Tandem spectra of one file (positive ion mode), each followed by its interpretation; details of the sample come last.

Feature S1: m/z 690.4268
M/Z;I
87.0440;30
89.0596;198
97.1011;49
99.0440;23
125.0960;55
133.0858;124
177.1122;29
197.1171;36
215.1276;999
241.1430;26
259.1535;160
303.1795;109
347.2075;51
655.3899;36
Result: Ion C31H64NO15+, likely [M+NH4]+ of C31H60O15; structure open. Estimated probability 0.98. Elutes at 236 s.
Annotated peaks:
m/z 347.2075 C17H31O7+
m/z 303.1795 C15H27O6+
m/z 259.1535 C13H23O5+
m/z 215.1276 C11H19O4+
m/z 133.0858 C6H13O3+
m/z 125.0960 C8H13O+
m/z 97.1011 C7H13+
m/z 89.0596 C4H9O2+
Structure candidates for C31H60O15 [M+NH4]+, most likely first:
O=C(O)CCCCCCCC(=O)OCCOCCOCCOCCOCCOCCOCCOCCOCCOCCOCCO (in silico): 0.20
other: 0.80

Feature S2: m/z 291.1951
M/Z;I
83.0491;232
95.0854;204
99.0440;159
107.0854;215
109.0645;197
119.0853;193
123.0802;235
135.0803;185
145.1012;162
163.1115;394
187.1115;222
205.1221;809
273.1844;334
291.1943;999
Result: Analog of Normethandrone (CC1(O)CCC2C3CCC4=CC(=O)CCC4C3CCC21C); mass difference +1.9793, +O -CH2. That gives C18H26O3 ([M+H]+). Treat the relationship as a lead only. Elutes at 244 s.
Annotated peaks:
m/z 291.1943 C18H27O3+ precursor
m/z 273.1844 C18H25O2+ loss of H2O
m/z 187.1115 C13H15O+
m/z 163.1115 C11H15O+
m/z 145.1012 C11H13+
m/z 135.0803 C9H11O+
m/z 123.0802 C8H11O+
m/z 119.0853 C9H11+
m/z 109.0645 C7H9O+
m/z 107.0854 C8H11+
m/z 95.0854 C7H11+
m/z 83.0491 C5H7O+

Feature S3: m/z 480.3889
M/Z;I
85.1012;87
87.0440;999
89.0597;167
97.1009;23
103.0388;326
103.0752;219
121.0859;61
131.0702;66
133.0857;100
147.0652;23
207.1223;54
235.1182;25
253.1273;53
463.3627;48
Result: Ion C25H54NO7+, likely [M+NH4]+ of C25H50O7; structure open. Class: Carboxylic acids and derivatives. Estimated probability 0.92. Elutes at 453 s.
Annotated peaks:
m/z 463.3627 C25H51O7+ loss of NH3
m/z 253.1273 C10H21O7+
m/z 207.1223 C9H19O5+
m/z 131.0702 C6H11O3+
m/z 121.0859 C5H13O3+
m/z 103.0752 C5H11O2+
m/z 103.0388 C4H7O3+
m/z 87.0440 C4H7O2+
m/z 85.1012 C6H13+
Structure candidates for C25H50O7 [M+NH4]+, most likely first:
CCCCCCCCCCCCCCCOCCOCCOCCOCCOCC(=O)O: 0.08
CCCCCCCCCCCCCCCOC(=O)COCCOCCOCCOCCO (in silico): 0.03
CCCCCCCCCCCCCOCCOCCOCCOCCOCCC(=O)OC: 0.03
CCCCCCCCCCCCCOCCOCCOCCOCCOCCOC(C)=O: 0.03
other: 0.83

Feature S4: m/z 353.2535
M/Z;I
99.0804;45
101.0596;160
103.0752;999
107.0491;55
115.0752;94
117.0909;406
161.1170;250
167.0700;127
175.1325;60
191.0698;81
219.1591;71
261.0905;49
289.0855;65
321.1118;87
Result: Ion C17H37O7+, likely [M+H]+ of C17H36O7; structure open. Class: Organooxygen compounds. Estimated probability 0.96. Elutes at 203 s.
Annotated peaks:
m/z 219.1591 C11H23O4+
m/z 175.1325 C9H19O3+
m/z 167.0700 C9H11O3+
m/z 161.1170 C8H17O3+
m/z 117.0909 C6H13O2+
m/z 115.0752 C6H11O2+
m/z 107.0491 C7H7O+
m/z 103.0752 C5H11O2+
m/z 101.0596 C5H9O2+
m/z 99.0804 C6H11O+
Structure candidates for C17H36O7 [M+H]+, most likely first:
CC(O)COC(C)COC(C)COC(C)COC(C)COCCO (in silico): 0.06
CC(CO)OCC(C)OCC(C)OCC(C)OCC(C)OCCO (in silico): 0.06
other: 0.88

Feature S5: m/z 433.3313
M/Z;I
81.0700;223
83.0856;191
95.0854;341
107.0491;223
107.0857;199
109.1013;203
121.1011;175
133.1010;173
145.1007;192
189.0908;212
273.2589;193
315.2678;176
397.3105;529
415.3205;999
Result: Composition C27H45O4+; not identified further. Class: Steroids and steroid derivatives. Estimated probability 1.00. Elutes at 414 s.
Annotated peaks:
m/z 415.3205 C27H43O3+ loss of H2O
m/z 397.3105 C27H41O2+ loss of 2 H2O
m/z 315.2678 C22H35O+
m/z 189.0908 C12H13O2+
m/z 145.1007 C11H13+
m/z 133.1010 C10H13+
m/z 121.1011 C9H13+
m/z 109.1013 C8H13+
m/z 107.0857 C8H11+
m/z 107.0491 C7H7O+
m/z 95.0854 C7H11+
m/z 83.0856 C6H11+
m/z 81.0700 C6H9+

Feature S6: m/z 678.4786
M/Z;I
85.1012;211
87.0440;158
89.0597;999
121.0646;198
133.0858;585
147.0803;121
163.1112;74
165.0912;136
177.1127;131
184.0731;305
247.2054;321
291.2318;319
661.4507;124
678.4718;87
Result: Level 3: related to the [M+NH4]+ ion of Nonoxynol-9, CCCCCCCCCc1ccc(OCCOCCOCCOCCOCCOCCOCCOCCOCCO)cc1, with +C2H4O (+44.0262 Da). Likely C35H64O11, observed as [M+NH4]+. The link is tentative. Elutes at 381 s.
Annotated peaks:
m/z 678.4718 C35H68NO11+ precursor
m/z 661.4507 C35H65O11+ loss of NH3
m/z 291.2318 C19H31O2+
m/z 247.2054 C17H27O+
m/z 177.1127 C8H17O4+
m/z 165.0912 C10H13O2+
m/z 163.1112 C11H15O+
m/z 147.0803 C10H11O+
m/z 133.0858 C6H13O3+
m/z 121.0646 C8H9O+
m/z 89.0597 C4H9O2+
m/z 87.0440 C4H7O2+
m/z 85.1012 C6H13+

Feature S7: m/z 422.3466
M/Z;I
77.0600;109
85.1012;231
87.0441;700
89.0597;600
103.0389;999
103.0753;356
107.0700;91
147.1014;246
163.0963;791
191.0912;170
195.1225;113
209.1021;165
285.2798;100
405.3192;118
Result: Ion C22H48NO6+, likely [M+NH4]+ of C22H44O6; structure open. Estimated probability 0.98. Elutes at 435 s.
Annotated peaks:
m/z 405.3192 C22H45O6+ loss of NH3
m/z 209.1021 C8H17O6+
m/z 195.1225 C8H19O5+
m/z 191.0912 C8H15O5+
m/z 163.0963 C7H15O4+
m/z 147.1014 C7H15O3+
m/z 107.0700 C4H11O3+
m/z 103.0753 C5H11O2+
m/z 103.0389 C4H7O3+
m/z 87.0441 C4H7O2+
m/z 85.1012 C6H13+
m/z 77.0600 C3H9O2+
Structure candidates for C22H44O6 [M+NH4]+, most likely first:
2-[2-[2-(2-tetradecoxyethoxy)ethoxy]ethoxy]acetic acid, CCCCCCCCCCCCCCOCCOCCOCCOCC(=O)O: 0.18
other: 0.82

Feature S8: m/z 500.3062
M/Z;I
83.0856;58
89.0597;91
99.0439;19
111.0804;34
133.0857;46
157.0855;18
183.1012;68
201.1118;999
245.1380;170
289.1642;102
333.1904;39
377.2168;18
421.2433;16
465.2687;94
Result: Ion C22H46NO11+, likely [M+NH4]+ of C22H42O11; structure open. Estimated probability 0.97. Elutes at 212 s.
Annotated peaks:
m/z 465.2687 C22H41O10+ loss of H2O + NH3
m/z 245.1380 C12H21O5+
m/z 201.1118 C10H17O4+
m/z 183.1012 C10H15O3+
m/z 133.0857 C6H13O3+
m/z 89.0597 C4H9O2+
m/z 83.0856 C6H11+

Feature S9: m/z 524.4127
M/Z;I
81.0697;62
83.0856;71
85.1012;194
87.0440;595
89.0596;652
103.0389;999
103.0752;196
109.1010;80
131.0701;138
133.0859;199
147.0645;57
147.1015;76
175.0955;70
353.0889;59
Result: Ion C27H58NO8+, likely [M+NH4]+ of C27H54O8; structure open. Class: Carboxylic acids and derivatives. Estimated probability 0.98. Elutes at 452 s.
Annotated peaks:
m/z 175.0955 C8H15O4+
m/z 147.1015 C7H15O3+
m/z 147.0645 C6H11O4+
m/z 131.0701 C6H11O3+
m/z 109.1010 C8H13+
m/z 103.0752 C5H11O2+
m/z 103.0389 C4H7O3+
m/z 87.0440 C4H7O2+
m/z 85.1012 C6H13+
m/z 83.0856 C6H11+
m/z 81.0697 C6H9+

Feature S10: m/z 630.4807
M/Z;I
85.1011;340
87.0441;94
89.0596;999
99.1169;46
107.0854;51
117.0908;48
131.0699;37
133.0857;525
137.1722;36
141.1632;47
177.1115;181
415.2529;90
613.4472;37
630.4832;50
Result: Best ion formula, uncertain: C31H68NO11+. Class: Organooxygen compounds. Estimated probability 0.78. Elutes at 371 s.
Annotated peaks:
m/z 630.4832 C31H68NO11+ precursor
m/z 415.2529 C18H39O10+
m/z 177.1115 C8H17O4+
m/z 141.1632 C10H21+
m/z 133.0857 C6H13O3+
m/z 117.0908 C6H13O2+
m/z 107.0854 C8H11+
m/z 99.1169 C7H15+
m/z 89.0596 C4H9O2+
m/z 87.0441 C4H7O2+
m/z 85.1011 C6H13+
Structure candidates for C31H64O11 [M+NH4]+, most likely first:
CCCCCCCCCCCOCCOCCOCCOCCOCCOCCOCCOCCOCCOCCO: 0.30
CCCCCCCCCCOCC(C)OCCOCCOCCOCCOCCOCCOCCOCCOCCO (in silico): 0.04
other: 0.66

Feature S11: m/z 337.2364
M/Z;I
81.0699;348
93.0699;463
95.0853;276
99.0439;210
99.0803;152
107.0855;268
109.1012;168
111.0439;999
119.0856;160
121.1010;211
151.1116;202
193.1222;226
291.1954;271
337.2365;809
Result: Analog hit: FA 18:3 methyl ester | [M+H]+ | delta +43.9898 | +CO2. Likely C20H32O4, observed as [M+H]+. The formula is firmer than the structure. Elutes at 341 s.
Annotated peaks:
m/z 337.2365 C20H33O4+ precursor
m/z 193.1222 C12H17O2+
m/z 151.1116 C10H15O+
m/z 121.1010 C9H13+
m/z 119.0856 C9H11+
m/z 111.0439 C6H7O2+
m/z 109.1012 C8H13+
m/z 107.0855 C8H11+
m/z 99.0439 C5H7O2+
m/z 95.0853 C7H11+
m/z 93.0699 C7H9+
m/z 81.0699 C6H9+

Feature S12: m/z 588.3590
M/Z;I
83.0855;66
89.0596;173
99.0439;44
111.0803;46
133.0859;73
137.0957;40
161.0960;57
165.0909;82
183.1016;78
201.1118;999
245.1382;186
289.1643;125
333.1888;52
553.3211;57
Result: Ion C26H54NO13+, likely [M+NH4]+ of C26H50O13; structure open. Class: Fatty Acyls. Estimated probability 0.98. Elutes at 217 s.
Annotated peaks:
m/z 553.3211 C26H49O12+ loss of H2O + NH3
m/z 289.1643 C14H25O6+
m/z 245.1382 C12H21O5+
m/z 201.1118 C10H17O4+
m/z 183.1016 C10H15O3+
m/z 165.0909 C10H13O2+
m/z 161.0960 C11H13O+
m/z 133.0859 C6H13O3+
m/z 111.0803 C7H11O+
m/z 99.0439 C5H7O2+
m/z 89.0596 C4H9O2+
m/z 83.0855 C6H11+
Structure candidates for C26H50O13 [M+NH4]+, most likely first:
O=C(CCCCCCC(=O)OCCOCCOCCOCCOCCO)OCCOCCOCCOCCO (in silico): 0.19
other: 0.81

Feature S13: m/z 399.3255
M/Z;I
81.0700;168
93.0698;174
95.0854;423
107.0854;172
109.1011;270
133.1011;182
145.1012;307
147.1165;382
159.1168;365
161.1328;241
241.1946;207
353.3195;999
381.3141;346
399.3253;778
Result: Composition C27H43O2+; not identified further. Estimated probability 1.00. Elutes at 473 s.
Annotated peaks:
m/z 399.3253 C27H43O2+ precursor
m/z 381.3141 C27H41O+ loss of H2O
m/z 353.3195 C26H41+ loss of CH2O2
m/z 241.1946 C18H25+
m/z 161.1328 C12H17+
m/z 159.1168 C12H15+
m/z 147.1165 C11H15+
m/z 145.1012 C11H13+
m/z 133.1011 C10H13+
m/z 109.1011 C8H13+
m/z 107.0854 C8H11+
m/z 95.0854 C7H11+
m/z 93.0698 C7H9+
m/z 81.0700 C6H9+

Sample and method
Source given for the study: Homo sapiens
Mass spectrometer: Q Exactive
Run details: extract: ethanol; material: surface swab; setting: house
Project: Homechem LCMS data
Keywords: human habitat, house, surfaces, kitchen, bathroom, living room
